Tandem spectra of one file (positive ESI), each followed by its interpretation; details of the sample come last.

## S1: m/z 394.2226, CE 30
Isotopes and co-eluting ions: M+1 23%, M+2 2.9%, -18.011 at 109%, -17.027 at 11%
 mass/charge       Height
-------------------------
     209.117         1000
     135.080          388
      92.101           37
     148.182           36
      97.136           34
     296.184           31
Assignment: Bisphenol A bis(2,3-dihydroxypropyl) ether, CC(C)(c1ccc(OCC(O)CO)cc1)c1ccc(OCC(O)CO)cc1; C21H28O6, [M+NH4]+. No standard was run. (p = 0.93). Retention 4.9 min.
Peaks:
135.080 C9H11O+
209.117 C12H17O3+ from *C(C)(C)c1ccc(OCC(O)CO)cc1
Possible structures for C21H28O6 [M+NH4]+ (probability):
0.93 Bisphenol A bis(2,3-dihydroxypropyl) ether, CC(C)(c1ccc(OCC(O)CO)cc1)c1ccc(OCC(O)CO)cc1
0.07 other

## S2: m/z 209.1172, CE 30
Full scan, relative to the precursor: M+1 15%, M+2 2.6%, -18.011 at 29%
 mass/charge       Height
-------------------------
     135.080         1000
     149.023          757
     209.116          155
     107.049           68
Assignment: Ion formula C12H17O3+; adduct and structure open. Possibly formed in the source. (p = 0.99). Retention 4.9 min.
Peaks:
107.049 C7H7O+
135.080 C9H11O+ loss of C3H6O2
209.116 C12H17O3+ (precursor)

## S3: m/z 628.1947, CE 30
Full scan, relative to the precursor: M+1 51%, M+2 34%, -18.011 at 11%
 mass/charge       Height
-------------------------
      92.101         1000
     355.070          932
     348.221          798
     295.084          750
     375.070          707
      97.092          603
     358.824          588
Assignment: No confident match or formula. Retention 4.9 min.

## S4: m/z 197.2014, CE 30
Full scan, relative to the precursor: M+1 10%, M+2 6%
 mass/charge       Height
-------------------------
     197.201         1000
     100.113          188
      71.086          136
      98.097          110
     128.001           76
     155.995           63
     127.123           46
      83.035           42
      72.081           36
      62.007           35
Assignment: Ion formula C12H25N2+; adduct and structure open. (p = 0.99). Retention 4.9 min.
Peaks:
71.086 C5H11+
72.081 C4H10N+
98.097 C6H12N+ loss of C6H13N
100.113 C6H14N+ loss of C6H11N
127.123 C7H15N2+ loss of C5H10
197.201 C12H25N2+ (precursor)

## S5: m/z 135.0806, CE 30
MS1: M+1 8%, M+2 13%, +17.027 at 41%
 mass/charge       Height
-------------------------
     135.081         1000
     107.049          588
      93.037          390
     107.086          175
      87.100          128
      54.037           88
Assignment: Ion formula C9H11O+; adduct and structure open. (p = 0.99). Retention 4.9 min.
Peaks:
107.049 C7H7O+ loss of C2H4
107.086 C8H11+ loss of CO
135.081 C9H11O+ (precursor)
Possible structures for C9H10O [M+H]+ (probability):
0.14 6-prop-2-enylcyclohexa-2,4-dien-1-one, C=CCC1C=CC=CC1=O
0.05 6-cyclopropylcyclohexa-2,4-dien-1-one, O=C1C=CC=CC1C1CC1
0.05 Allyl phenyl ether, C=CCOc1ccccc1
0.76 other

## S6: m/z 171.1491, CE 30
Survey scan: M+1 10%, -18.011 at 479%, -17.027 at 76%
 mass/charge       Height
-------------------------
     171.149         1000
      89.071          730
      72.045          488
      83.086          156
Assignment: C9H19N2O+; most likely C9H18N2O as [M+H]+. No structure assigned. (p = 0.90). Retention 5.0 min.
Peaks:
72.045 C3H6NO+ loss of C6H13N
83.086 C6H11+ loss of C3H8N2O
89.071 C3H9N2O+ loss of C6H10
171.149 C9H19N2O+ (precursor)
Possible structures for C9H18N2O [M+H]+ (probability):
0.14 3-Cyclohexyl-1,1-dimethylurea, CN(C)C(=O)NC1CCCCC1
0.86 other

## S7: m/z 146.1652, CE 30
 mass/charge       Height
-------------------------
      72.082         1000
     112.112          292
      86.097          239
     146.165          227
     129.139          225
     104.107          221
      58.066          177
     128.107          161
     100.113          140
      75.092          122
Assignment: [M+H]+ of C7H19N3: spermidine, NCCCCNCCCN, or an isomer much like it. (p = 0.91). Retention 5.0 min.
Peaks:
58.066 C3H8N+ loss of C4H12N2
72.082 C4H10N+ loss of C3H10N2
75.092 C3H11N2+ loss of C4H9N
86.097 C5H12N+ loss of C2H8N2
100.113 C6H14N+ loss of CH6N2
129.139 C7H17N2+ loss of NH3
146.165 C7H20N3+ (precursor)
Possible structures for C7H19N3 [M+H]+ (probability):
0.45 spermidine, NCCCCNCCCN
0.55 other

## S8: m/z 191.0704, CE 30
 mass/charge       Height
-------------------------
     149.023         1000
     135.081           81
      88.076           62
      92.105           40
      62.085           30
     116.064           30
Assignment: Ion formula C11H11O3+; adduct and structure open. (p = 0.96). Retention 4.9 min.
Peaks:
135.081 C9H11O+ loss of C2O2
149.023 C8H5O3+ loss of C3H6
Possible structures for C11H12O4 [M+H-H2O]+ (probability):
0.13 2-propoxycarbonylbenzoic acid, CCCOC(=O)c1ccccc1C(=O)O
0.87 other

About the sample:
Organism: Homo sapiens
Instrument: Thermo Q Exactive Orbitrap
Study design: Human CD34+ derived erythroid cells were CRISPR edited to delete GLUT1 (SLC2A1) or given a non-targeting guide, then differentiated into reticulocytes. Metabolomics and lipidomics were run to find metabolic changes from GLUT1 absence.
Material: cultured CD34+-derived reticulocytes
Method: lipidomics, positive mode
Extract: MeOH:MeCN:H2O (5:3:2)
Project: Complete absence of GLUT1 does not impair human terminal erythroid differentiation
